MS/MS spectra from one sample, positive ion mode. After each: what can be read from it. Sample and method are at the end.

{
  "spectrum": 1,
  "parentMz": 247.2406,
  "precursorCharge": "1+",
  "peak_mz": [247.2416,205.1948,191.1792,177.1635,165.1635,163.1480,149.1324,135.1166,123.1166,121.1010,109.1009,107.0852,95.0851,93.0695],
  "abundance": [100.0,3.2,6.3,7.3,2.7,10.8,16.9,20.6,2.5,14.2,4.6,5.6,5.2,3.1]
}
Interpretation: The ion is C18H31+. Possibly formed in the source. Retention 1785 s.
Peak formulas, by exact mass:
  93.0695 C7H9+
  95.0851 C7H11+
  107.0852 C8H11+
  109.1009 C8H13+
  121.1010 C9H13+
  123.1166 C9H15+
  135.1166 C10H15+
  149.1324 C11H17+ (loss of C7H14)
  163.1480 C12H19+ (loss of C6H12)
  165.1635 C12H21+ (loss of C6H10)
  177.1635 C13H21+ (loss of C5H10)
  191.1792 C14H23+ (loss of C4H8)
  205.1948 C15H25+ (loss of C3H6)
  247.2416 precursor

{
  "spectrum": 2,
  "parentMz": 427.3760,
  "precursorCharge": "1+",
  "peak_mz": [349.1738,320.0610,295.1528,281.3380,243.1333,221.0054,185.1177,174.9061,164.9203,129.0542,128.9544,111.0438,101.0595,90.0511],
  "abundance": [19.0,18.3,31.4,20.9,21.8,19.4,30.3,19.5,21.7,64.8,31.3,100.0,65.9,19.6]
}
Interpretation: Ion C26H51O4+, likely [M+H]+ of C26H50O4; structure open. Likely class: Fatty Acyls. Retention 1793 s.
Peak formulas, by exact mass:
  101.0595 C5H9O2+
  111.0438 C6H7O2+
  129.0542 C6H9O3+
  185.1177 C10H17O3+
Chance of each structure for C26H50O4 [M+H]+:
  0.13 bis(8-methylnonyl) hexanedioate, CC(C)CCCCCCCOC(=O)CCCCC(=O)OCCCCCCCC(C)C
  0.07 Dioctyl sebacate, CCCCCCCCOC(=O)CCCCCCCCC(=O)OCCCCCCCC
  0.05 didecyl hexanedioate, CCCCCCCCCCOC(=O)CCCCC(=O)OCCCCCCCCCC
  0.05 6-O-pentadecyl 1-O-pentyl hexanedioate, CCCCCCCCCCCCCCCOC(=O)CCCCC(=O)OCCCCC
  0.70 something else

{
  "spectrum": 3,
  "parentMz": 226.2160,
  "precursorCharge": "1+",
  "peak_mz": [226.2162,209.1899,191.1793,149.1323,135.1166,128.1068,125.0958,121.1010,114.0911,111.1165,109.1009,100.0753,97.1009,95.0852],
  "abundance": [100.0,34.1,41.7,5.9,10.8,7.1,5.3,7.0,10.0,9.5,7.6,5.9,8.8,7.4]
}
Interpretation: The ion is C14H28NO+. Likely class: Fatty Acyls. Retention 1800 s.
Peak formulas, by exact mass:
  95.0852 C7H11+
  97.1009 C7H13+
  100.0753 C5H10NO+
  109.1009 C8H13+
  111.1165 C8H15+
  114.0911 C6H12NO+
  121.1010 C9H13+
  125.0958 C8H13O+
  128.1068 C7H14NO+ (loss of C7H14)
  149.1323 C11H17+ (loss of C3H11NO)
  191.1793 C14H23+ (loss of H2O + NH3)
  209.1899 C14H25O+ (loss of NH3)
  226.2162 precursor

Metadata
Organism or sample type: Homo sapiens
Instrument: LTQ Orbitrap Velos
Time: 3 hours
Treatment: MERS-CoV delta4b mutant infection
Method: lipidomics, positive mode
Material: Calu-3 2B4 cells
Dataset: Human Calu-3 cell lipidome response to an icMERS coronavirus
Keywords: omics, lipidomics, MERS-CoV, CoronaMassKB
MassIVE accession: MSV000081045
